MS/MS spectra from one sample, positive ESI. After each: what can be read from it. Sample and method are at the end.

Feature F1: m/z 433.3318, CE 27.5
213.164	999	C16H21+
273.185	876	C18H25O2+
81.071	754	C6H9+
415.321	662	C27H43O3+
95.086	497	C7H11+
397.310	450	C27H41O2+
105.070	441	C8H9+
291.195	410	C18H27O3+
131.086	400	C10H11+
158.097	384
273.221	376
119.086	372	C9H11+
93.071	362	C7H9+
133.101	362	C10H13+
69.071	357	C5H9+
157.101	348	C12H13+
67.055	342	C5H7+
161.133	334	C12H17+
145.101	316	C11H13+
159.117	307	C12H15+
107.086	305	C8H11+
113.097	303	C7H13O+
Composition C27H45O4+; not identified further.

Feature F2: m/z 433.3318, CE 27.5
213.164	999	C16H21+
273.185	979
81.071	922	C6H9+
415.321	598	C27H43O3+
95.086	570	C7H11+
397.311	558	C27H41O2+
67.055	448	C5H7+
291.195	446
93.071	405	C7H9+
157.101	402	C12H13+
69.071	391	C5H9+
145.101	389	C11H13+
119.086	388	C9H11+
107.086	384	C8H11+
105.070	377	C8H9+
109.102	372	C8H13+
131.086	370	C10H11+
159.117	367	C12H15+
113.097	358
133.101	341	C10H13+
79.055	335	C6H7+
91.055	281	C7H7+
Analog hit: cholic acid | CC(CCC(=O)O)C1CCC2C3C(O)CC4CC(O)CCC4(C)C3CC(O)C12C | [M+H-H2O]+ | delta +42.0470 | +C3H6. (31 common, 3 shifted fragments) Ion formula C27H45O4+. The link is tentative.

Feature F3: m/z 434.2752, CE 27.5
133.101	999	C10H13+
107.086	991	C8H11+
219.174	975	C15H23O+
81.071	750	C6H9+
149.133	750	C11H17+
167.143	733	C11H19O+
93.070	646	C7H9+
121.101	625	C9H13+
105.070	613	C8H9+
95.086	598	C7H11+
143.107	559	C8H15O2+
71.050	451	C4H7O+
109.102	418	C8H13+
91.055	385	C7H7+
79.055	369	C6H7+
67.055	321	C5H7+
125.096	308	C8H13O+
147.117	277	C11H15+
69.071	262	C5H9+
85.029	260	C4H5O2+
145.101	260	C11H13+
201.164	257	C15H21+
C21H40NO8+; most likely C21H36O8 as [M+NH4]+. No structure assigned.

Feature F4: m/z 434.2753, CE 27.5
219.174	999	C15H23O+
81.071	736	C6H9+
121.101	589	C9H13+
93.070	535	C7H9+
107.086	441	C8H11+
105.070	440	C8H9+
95.086	428	C7H11+
109.102	410	C8H13+
119.086	346	C9H11+
201.164	344	C15H21+
147.117	337	C11H15+
69.071	336	C5H9+
135.117	323	C10H15+
163.112	318	C11H15O+
159.117	310	C12H15+
145.101	291	C11H13+
79.055	289	C6H7+
67.055	276	C5H7+
131.086	183	C10H11+
123.081	179	C8H11O+
91.055	176	C7H7+
133.101	169	C10H13+
C21H40NO8+; most likely C21H36O8 as [M+NH4]+. No structure assigned.

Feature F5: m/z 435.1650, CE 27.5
181.050	999	C9H9O4+
100.113	928
233.081	752	C13H13O4+
182.154	508
167.070	498	C9H11O3+
210.149	497
209.165	446
336.228	374
55.055	342	C4H7+
226.191	331
417.155	282	C22H25O8+
83.086	279	C6H11+
263.092	178	C14H15O5+
107.050	164	C7H7O+
111.045	142	C6H7O2+
82.066	140
172.052	131	C11H8O2+•
79.055	116	C6H7+
139.087	115
110.060	101
218.057	97
387.144	94	C21H23O7+
C22H27O9+; most likely C22H26O9 as [M+H]+. No structure assigned. Likely class: Furanoid lignans.
Possible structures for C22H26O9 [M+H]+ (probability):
Ciwujiatone, COc1cc(C(=O)C2COC(c3cc(OC)c(O)c(OC)c3)C2CO)cc(OC)c1O: 45%
something else: 55%

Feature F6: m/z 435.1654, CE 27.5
181.050	999	C9H9O4+
233.081	488	C13H13O4+
167.070	450	C9H11O3+
417.155	294	C22H25O8+
107.050	156	C7H7O+
263.092	147	C14H15O5+
387.144	88	C21H23O7+
187.075	83	C12H11O2+
303.051	82	C15H11O7+
127.039	72	C6H7O3+
399.146	70	C22H23O7+
85.029	68	C4H5O2+
145.065	67	C10H9O+
79.055	66	C6H7+
172.052	66
218.057	66
201.055	65	C12H9O3+
173.060	55	C11H9O2+
221.081	54	C12H13O4+
65.039	51	C5H5+
81.034	49	C5H5O+
219.102	49	C13H15O3+
C22H27O9+; most likely C22H26O9 as [M+H]+. No structure assigned. Likely class: Furanoid lignans.
Possible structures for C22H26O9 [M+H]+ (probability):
Ciwujiatone, COc1cc(C(=O)C2COC(c3cc(OC)c(O)c(OC)c3)C2CO)cc(OC)c1O: 45%
something else: 55%

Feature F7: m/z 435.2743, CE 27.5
147.044	999	C9H7O2+
119.049	209	C8H7O+
69.071	195	C5H9+
81.071	176	C6H9+
165.055	152	C9H9O3+
235.206	152	C16H27O+
67.055	145	C5H7+
91.055	138	C7H7+
217.195	138	C16H25+
95.086	131	C7H11+
83.086	122	C6H11+
97.102	119	C7H13+
253.217	109	C16H29O2+
55.055	100	C4H7+
79.055	91	C6H7+
93.071	91	C7H9+
109.102	87	C8H13+
111.117	81	C8H15+
121.101	81	C9H13+
119.086	78	C9H11+
435.276	78	C25H39O6+ (precursor)
135.117	71	C10H15+
Composition C25H39O6+; not identified further.

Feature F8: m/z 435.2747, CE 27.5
147.044	999	C9H7O2+
81.071	234	C6H9+
119.050	209	C8H7O+
67.055	208	C5H7+
69.071	203	C5H9+
91.055	189	C7H7+
95.086	172	C7H11+
55.055	161	C4H7+
93.070	160	C7H9+
235.206	148	C16H27O+
97.102	123	C7H13+
83.086	120	C6H11+
217.196	119	C16H25+
109.102	115	C8H13+
79.055	113	C6H7+
253.216	109	C16H29O2+
121.101	105	C9H13+
435.275	96	C25H39O6+ (precursor)
105.070	90	C8H9+
107.086	88	C8H11+
133.101	86	C10H13+
135.117	81	C10H15+
Composition C25H39O6+; not identified further.

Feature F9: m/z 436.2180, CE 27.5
107.086	999	C8H11+
135.117	837	C10H15+
93.070	833	C7H9+
85.029	539	C4H5O2+
127.039	536	C6H7O3+
315.134	501
227.118	338
105.019	336	C3H5O4+
145.050	327	C6H9O4+
97.029	291	C5H5O2+
109.029	251	C6H5O2+
81.034	233	C5H5O+
87.008	208	C3H3O3+
69.034	190	C4H5O+
287.139	188
159.029	183	C6H7O5+
91.055	177	C7H7+
255.114	173
95.086	162	C7H11+
79.055	161	C6H7+
231.050	151	C9H11O7+
297.124	132
C19H34NO10+; most likely C19H30O10 as [M+NH4]+. No structure assigned.
Possible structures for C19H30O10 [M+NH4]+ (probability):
CC(C)C1=CC(OC2OC(COC(=O)CC(=O)O)C(O)C(O)C2O)C(C)(O)CC1: 10%
CC(C)C1=C(OC2OC(COC(=O)CC(=O)O)C(O)C(O)C2O)CC(C)(O)CC1: 4%
something else: 86%

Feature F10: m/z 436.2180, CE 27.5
107.086	999	C8H11+
135.117	837	C10H15+
93.070	833	C7H9+
85.029	539	C4H5O2+
127.039	536	C6H7O3+
315.134	501
227.118	338
105.019	336	C3H5O4+
145.050	327	C6H9O4+
97.029	291	C5H5O2+
109.029	251	C6H5O2+
81.034	233	C5H5O+
87.008	208	C3H3O3+
69.034	190	C4H5O+
287.139	188
159.029	183	C6H7O5+
91.055	177	C7H7+
255.114	173
95.086	162	C7H11+
79.055	161	C6H7+
231.050	151	C9H11O7+
297.124	132
C19H34NO10+; most likely C19H30O10 as [M+NH4]+. No structure assigned.
Possible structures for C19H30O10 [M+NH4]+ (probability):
CC(C)C1=CC(OC2OC(COC(=O)CC(=O)O)C(O)C(O)C2O)C(C)(O)CC1: 10%
CC(C)C1=C(OC2OC(COC(=O)CC(=O)O)C(O)C(O)C2O)CC(C)(O)CC1: 4%
something else: 86%

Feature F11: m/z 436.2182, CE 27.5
107.086	999	C8H11+
93.070	786	C7H9+
135.117	651	C10H15+
85.029	459	C4H5O2+
127.039	416	C6H7O3+
105.019	377
87.008	276
145.050	259	C6H9O4+
97.029	220	C5H5O2+
91.055	208	C7H7+
95.086	200	C7H11+
69.034	198	C4H5O+
81.034	177	C5H5O+
79.055	158	C6H7+
109.029	146	C6H5O2+
81.071	118	C6H9+
231.050	116
67.055	88	C5H7+
159.029	87	C6H7O5+
105.070	81	C8H9+
99.045	75	C5H7O2+
153.127	67
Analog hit: 2-[(2E)-4-hydroxy-3,7-dimethylocta-2,6-dienoxy]-6-(hydroxymethyl)oxane-3,4,5-triol | CC(C)=CCC(O)C(C)=CCOC1OC(CO)C(O)C(O)C1O | [M+NH4]+ | delta +86.0004 | +C3H2O3. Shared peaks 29, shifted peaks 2. Likely C19H30O10, observed as [M+NH4]+. The scaffold is a hypothesis.

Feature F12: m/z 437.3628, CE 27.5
99.081	999	C6H11O+
81.071	897	C6H9+
273.221	766
401.342	638	C27H45O2+
109.102	581	C8H13+
95.086	556	C7H11+
161.133	549	C12H17+
67.055	412	C5H7+
107.086	334	C8H11+
79.055	295	C6H7+
69.071	291	C5H9+
93.071	278	C7H9+
119.086	277	C9H11+
147.117	266	C11H15+
121.101	241	C9H13+
215.180	229	C16H23+
105.070	227	C8H9+
135.117	226	C10H15+
383.330	214
173.154	213	C10H21O2+
55.055	207	C4H7+
255.211	189
C27H49O4+; most likely C27H48O4 as [M+H]+. No structure assigned. Likely class: Steroids and steroid derivatives.

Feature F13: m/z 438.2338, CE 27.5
99.081	999	C6H11O+
173.154	702	C10H21O2+
71.086	483	C5H11+
85.029	190	C4H5O2+
127.039	120	C6H7O3+
129.128	120	C8H17O+
147.044	101	C9H7O2+
87.008	95	C3H3O3+
97.029	86	C5H5O2+
69.034	76	C4H5O+
81.034	59	C5H5O+
105.019	57	C3H5O4+
109.029	56	C6H5O2+
204.102	47	C12H14NO2+
81.071	44	C6H9+
145.050	40	C6H9O4+
C19H36NO10+; most likely C19H32O10 as [M+NH4]+. No structure assigned.

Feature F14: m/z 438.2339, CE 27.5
99.081	999	C6H11O+
173.154	684	C10H21O2+
71.086	490	C5H11+
85.029	150	C4H5O2+
129.128	112	C8H17O+
127.039	88	C6H7O3+
97.029	74	C5H5O2+
87.008	70	C3H3O3+
69.034	58	C4H5O+
81.034	56	C5H5O+
105.019	50	C3H5O4+
109.029	47	C6H5O2+
155.143	46	C10H19O+
145.050	42	C6H9O4+
C19H36NO10+; most likely C19H32O10 as [M+NH4]+. No structure assigned.

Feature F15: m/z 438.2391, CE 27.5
147.044	999	C9H7O2+
438.239	658	C25H32N3O4+ (precursor)
204.102	398	C12H14NO2+
119.049	211	C8H7O+
292.202	104	C16H26N3O2+
72.082	98	C4H10N+
91.055	66
112.113	50
275.176	48	C16H23N2O2+
Level 3: C25H31N3O4 | [M+H]+ | Dicoumaroyl Spermidine or isomer | O=C(C=Cc1ccc(O)cc1)NCCCCNCCCNC(=O)C=Cc1ccc(O)cc1. (Benzenoids > Benzene and substituted derivatives).

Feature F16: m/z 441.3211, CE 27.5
423.311	999	C25H43O5+
349.274	470	C22H37O3+
331.263	400	C22H35O2+
179.143	347	C12H19O+
123.081	238	C8H11O+
95.086	176	C7H11+
69.071	160	C5H9+
81.071	152	C6H9+
107.086	130	C8H11+
67.055	111	C5H7+
93.070	105	C7H9+
303.268	103	C21H35O+
133.101	96	C10H13+
55.055	83	C4H7+
251.201	83	C16H27O2+
119.086	82	C9H11+
109.065	79	C7H9O+
109.102	77	C8H13+
121.101	75	C9H13+
293.211	73
105.070	70	C8H9+
71.086	67	C5H11+
C25H45O6+; most likely C25H44O6 as [M+H]+. No structure assigned.
Possible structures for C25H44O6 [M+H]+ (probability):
2,3-dihydroxypropyl (Z)-9,10-diacetyloctadec-9-enoate, CCCCCCCCC(C(C)=O)=C(CCCCCCCC(=O)OCC(O)CO)C(C)=O: 11%
something else: 89%

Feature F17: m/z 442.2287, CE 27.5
85.029	999	C4H5O2+
145.050	544	C6H9O4+
127.039	262	C6H7O3+
163.060	249	C6H11O5+
97.029	226	C5H5O2+
69.034	154	C4H5O+
86.097	115
200.139	96
228.135	89
109.029	87	C6H5O2+
61.029	78	C2H5O2+
72.082	73
327.202	69	C14H31O8+
81.034	67	C5H5O+
83.086	67	C6H11+
91.040	65	C3H7O3+
70.066	52
71.050	48	C4H7O+
99.045	43	C5H7O2+
116.071	42
263.148	41
57.035	40	C3H5O+
C18H36NO11+; most likely C18H32O11 as [M+NH4]+. No structure assigned. Likely class: Fatty Acyls.

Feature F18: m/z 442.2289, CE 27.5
85.029	999	C4H5O2+
145.050	542	C6H9O4+
83.086	502	C6H11+
163.060	303	C6H11O5+
55.055	286	C4H7+
97.029	248	C5H5O2+
127.039	218	C6H7O3+
69.034	168	C4H5O+
86.097	163
109.029	95	C6H5O2+
70.066	85
120.081	77
61.029	76	C2H5O2+
81.034	66	C5H5O+
84.082	56
99.045	49	C5H7O2+
69.909	46
57.034	45	C3H5O+
71.050	45	C4H7O+
91.040	44	C3H7O3+
72.082	43
215.071	42	C13H11O3+
C18H36NO11+; most likely C18H32O11 as [M+NH4]+. No structure assigned. Likely class: Fatty Acyls.

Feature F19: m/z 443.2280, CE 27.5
163.112	999	C11H15O+
85.029	682	C4H5O2+
263.164	588	C16H23O3+
147.044	462	C9H7O2+
83.050	458	C5H7O+
443.230	397	C22H35O9+ (precursor)
281.175	353	C16H25O4+
55.055	348	C4H7+
181.122	322	C11H17O2+
69.034	264	C4H5O+
101.060	241	C5H9O2+
147.081	237	C10H11O+
245.154	215	C16H21O2+
119.086	197	C9H11+
97.029	192	C5H5O2+
207.102	192	C12H15O3+
121.101	181	C9H13+
105.070	179	C8H9+
107.086	177	C8H11+
145.101	172	C11H13+
95.050	166	C6H7O+
177.091	159	C11H13O2+
Composition C22H35O9+; not identified further.

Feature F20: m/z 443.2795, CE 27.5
443.279	999	C27H39O5+ (precursor)
69.071	639	C5H9+
407.258	365	C27H35O3+
189.091	295	C12H13O2+
425.269	285	C27H37O4+
369.206	227	C23H29O4+
171.081	182	C12H11O+
97.065	175	C6H9O+
325.216	157	C22H29O2+
81.071	136	C6H9+
311.200	125
281.154	118	C19H21O2+
207.101	112	C12H15O3+
199.112	109	C14H15O+
197.133	105	C15H17+
95.050	85	C6H7O+
143.086	84	C11H11+
147.081	81	C10H11O+
317.174	79
105.070	71	C8H9+
131.086	69	C10H11+
119.086	66	C9H11+
Composition C27H39O5+; not identified further.

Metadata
Species named by the depositors: Solanum nigrum
Acquired on: Q Exactive
Data set: Reference metabolome of Solanum nigrum, several tissues, redundant spectra removed
